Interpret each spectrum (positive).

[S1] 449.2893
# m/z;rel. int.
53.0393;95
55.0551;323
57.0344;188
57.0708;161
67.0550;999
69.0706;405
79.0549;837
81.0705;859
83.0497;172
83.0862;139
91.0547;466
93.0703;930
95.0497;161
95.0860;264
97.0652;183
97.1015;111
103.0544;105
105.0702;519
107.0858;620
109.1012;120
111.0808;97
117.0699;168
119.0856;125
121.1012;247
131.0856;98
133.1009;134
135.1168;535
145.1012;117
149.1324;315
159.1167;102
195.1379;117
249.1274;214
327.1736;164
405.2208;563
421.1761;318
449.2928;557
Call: Fragments: 93.0703 C7H9+, 67.0550 C5H7+. Ion formula C26H41O6+; adduct and structure open. (p = 0.99). Collision energy 27.5.

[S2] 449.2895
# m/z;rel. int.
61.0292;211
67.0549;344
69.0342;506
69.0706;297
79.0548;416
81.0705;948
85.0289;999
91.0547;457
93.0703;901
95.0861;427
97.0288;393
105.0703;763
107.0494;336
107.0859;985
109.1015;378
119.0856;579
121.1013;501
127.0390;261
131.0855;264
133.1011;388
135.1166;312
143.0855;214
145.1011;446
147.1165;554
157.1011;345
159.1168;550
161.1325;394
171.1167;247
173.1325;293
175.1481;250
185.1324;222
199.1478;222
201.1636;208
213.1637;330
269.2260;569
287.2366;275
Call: Assigned ions: 107.0859 C8H11+, 93.0703 C7H9+, 85.0289 C4H5O2+, 81.0705 C6H9+. Ion formula C26H41O6+; adduct and structure open. Likely class: Prenol lipids. (p = 1.00). Collision energy 27.5.

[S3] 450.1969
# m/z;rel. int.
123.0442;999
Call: Best ion formula, uncertain: C19H32NO11+. (p = 0.79). Collision energy 27.5.

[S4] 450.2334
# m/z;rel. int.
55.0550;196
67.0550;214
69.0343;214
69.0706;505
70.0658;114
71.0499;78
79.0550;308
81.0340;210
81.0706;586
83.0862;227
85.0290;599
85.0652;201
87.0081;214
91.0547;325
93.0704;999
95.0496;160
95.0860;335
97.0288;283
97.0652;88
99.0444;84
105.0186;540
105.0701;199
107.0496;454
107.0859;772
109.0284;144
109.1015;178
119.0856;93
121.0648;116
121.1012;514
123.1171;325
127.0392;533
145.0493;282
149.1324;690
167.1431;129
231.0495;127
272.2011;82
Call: Fragment formulas: 107.0859 C8H11+, 93.0704 C7H9+. Ion C20H36NO10+, likely [M+NH4]+ of C20H32O10; structure open. (p = 0.99). Collision energy 27.5.

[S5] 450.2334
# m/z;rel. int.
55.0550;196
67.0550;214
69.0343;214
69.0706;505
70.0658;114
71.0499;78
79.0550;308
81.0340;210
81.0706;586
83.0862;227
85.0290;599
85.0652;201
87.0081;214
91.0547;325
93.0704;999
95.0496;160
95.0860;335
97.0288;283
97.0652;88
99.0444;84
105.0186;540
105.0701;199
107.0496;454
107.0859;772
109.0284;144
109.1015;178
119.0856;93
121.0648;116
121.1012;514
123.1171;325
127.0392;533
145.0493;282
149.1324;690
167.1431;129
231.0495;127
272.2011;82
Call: Fragments: 149.1324 C11H17+, 107.0859 C8H11+, 93.0704 C7H9+. Ion C20H36NO10+, likely [M+NH4]+ of C20H32O10; structure open. (p = 0.99). Collision energy 27.5.

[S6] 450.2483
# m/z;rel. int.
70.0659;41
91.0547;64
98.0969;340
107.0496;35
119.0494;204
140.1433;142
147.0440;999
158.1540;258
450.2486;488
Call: Fragment formulas: 147.0440 C9H7O2+, 98.0969 C6H12N+. Ion formula C24H36NO7+; adduct and structure open. (p = 0.96). Collision energy 27.5.

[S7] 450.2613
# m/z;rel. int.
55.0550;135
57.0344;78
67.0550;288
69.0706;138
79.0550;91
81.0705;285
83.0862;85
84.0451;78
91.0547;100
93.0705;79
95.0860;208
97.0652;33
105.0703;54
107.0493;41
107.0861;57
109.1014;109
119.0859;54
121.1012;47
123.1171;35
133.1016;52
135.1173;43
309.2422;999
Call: Fragments: 95.0860 C7H11+, 81.0705 C6H9+, 69.0706 C5H9+, 67.0550 C5H7+. Level 3: LPE 16:2 | C21H40NO7P | [M+H]+. Double-bond position and branching are not determined. Collision energy 27.5.

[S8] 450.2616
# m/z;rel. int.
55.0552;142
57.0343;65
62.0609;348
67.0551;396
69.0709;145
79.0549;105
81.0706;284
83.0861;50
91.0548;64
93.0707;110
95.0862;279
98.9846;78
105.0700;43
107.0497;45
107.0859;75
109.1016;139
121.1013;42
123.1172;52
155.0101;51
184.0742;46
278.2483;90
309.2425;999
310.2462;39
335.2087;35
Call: Main product ions: 309.2425 C19H33O3+, 95.0862 C7H11+, 81.0706 C6H9+, 69.0709 C5H9+, 67.0551 C5H7+, 62.0609 C2H8NO+. Fragments are those of a lysophosphatidylethanolamine. Mass fits LPE 16:2, C21H40NO7P, as [M+H]+. The chain is known only by its carbons and double bonds. Collision energy 27.5.

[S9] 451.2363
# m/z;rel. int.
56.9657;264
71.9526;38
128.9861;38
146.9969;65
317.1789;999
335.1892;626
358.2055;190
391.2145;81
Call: Unassigned. Collision energy 27.5.

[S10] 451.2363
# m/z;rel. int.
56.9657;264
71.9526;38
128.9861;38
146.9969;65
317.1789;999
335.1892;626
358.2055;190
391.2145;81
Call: No confident match or formula. Collision energy 27.5.

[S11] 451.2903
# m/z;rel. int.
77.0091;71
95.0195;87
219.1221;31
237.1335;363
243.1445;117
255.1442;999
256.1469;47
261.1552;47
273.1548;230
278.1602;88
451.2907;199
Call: Unassigned. Collision energy 27.5.

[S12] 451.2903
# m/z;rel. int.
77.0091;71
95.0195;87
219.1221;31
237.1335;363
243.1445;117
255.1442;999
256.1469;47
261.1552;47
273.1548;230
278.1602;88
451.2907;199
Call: Unknown. Collision energy 27.5.

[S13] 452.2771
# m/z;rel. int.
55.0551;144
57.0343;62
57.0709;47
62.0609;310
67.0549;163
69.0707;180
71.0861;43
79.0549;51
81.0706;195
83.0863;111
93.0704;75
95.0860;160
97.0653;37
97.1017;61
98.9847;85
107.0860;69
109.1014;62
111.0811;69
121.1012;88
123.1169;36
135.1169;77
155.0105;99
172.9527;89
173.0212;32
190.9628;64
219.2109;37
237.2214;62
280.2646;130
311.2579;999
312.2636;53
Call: Fragments: 311.2579 C19H35O3+, 81.0706 C6H9+, 62.0609 C2H8NO+. Lipid: LPE 16:1 (C21H42NO7P, [M+H]+). Collision energy 27.5.

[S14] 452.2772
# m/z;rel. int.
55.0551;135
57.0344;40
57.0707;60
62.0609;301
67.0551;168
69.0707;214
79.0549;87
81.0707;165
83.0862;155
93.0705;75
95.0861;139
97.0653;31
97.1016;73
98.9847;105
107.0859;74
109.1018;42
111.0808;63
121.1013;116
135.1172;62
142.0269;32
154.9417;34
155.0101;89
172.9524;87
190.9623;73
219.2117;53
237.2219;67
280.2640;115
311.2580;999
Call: Main product ions: 311.2580 C19H35O3+, 83.0862 C6H11+, 81.0707 C6H9+, 69.0707 C5H9+, 67.0551 C5H7+, 62.0609 C2H8NO+. Lipid: LPE 16:1 (C21H42NO7P, [M+H]+). Collision energy 27.5.

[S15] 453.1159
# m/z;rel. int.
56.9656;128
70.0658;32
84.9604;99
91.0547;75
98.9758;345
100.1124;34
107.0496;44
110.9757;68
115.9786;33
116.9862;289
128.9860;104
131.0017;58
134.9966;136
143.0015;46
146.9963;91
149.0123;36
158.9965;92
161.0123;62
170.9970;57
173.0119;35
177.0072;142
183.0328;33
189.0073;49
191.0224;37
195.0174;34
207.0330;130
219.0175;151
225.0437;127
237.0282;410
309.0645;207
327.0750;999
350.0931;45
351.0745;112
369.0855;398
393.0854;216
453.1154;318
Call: No annotation. Collision energy 27.5.

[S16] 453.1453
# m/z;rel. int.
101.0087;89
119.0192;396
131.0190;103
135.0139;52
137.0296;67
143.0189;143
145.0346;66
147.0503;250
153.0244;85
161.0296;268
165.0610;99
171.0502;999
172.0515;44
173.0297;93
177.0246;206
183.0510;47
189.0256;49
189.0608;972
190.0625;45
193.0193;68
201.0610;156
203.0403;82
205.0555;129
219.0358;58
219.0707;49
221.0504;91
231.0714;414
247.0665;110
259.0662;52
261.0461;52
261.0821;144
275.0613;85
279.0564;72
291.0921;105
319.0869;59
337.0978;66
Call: Not annotated. Collision energy 27.5.

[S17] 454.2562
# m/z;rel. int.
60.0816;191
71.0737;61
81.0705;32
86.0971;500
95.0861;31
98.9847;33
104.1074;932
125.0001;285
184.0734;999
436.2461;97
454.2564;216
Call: Fragment formulas: 184.0734 C5H15NO4P+, 104.1074 C5H14NO+, 86.0971 C5H12N+. Ion C20H41NO8P+, likely [M+H]+ of C20H40NO8P; structure open. Likely class: Glycerophospholipids. (p = 0.94). Collision energy 27.5.

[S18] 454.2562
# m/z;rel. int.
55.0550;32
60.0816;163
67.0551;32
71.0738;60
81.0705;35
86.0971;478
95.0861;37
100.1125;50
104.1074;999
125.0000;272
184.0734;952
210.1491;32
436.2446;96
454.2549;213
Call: Fragment formulas: 184.0734 C5H15NO4P+, 104.1074 C5H14NO+. Ion C20H41NO8P+, likely [M+H]+ of C20H40NO8P; structure open. (p = 0.93). Collision energy 27.5.

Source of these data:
Study organism: Cucurbita moschata
Instrument: Q Exactive
Project: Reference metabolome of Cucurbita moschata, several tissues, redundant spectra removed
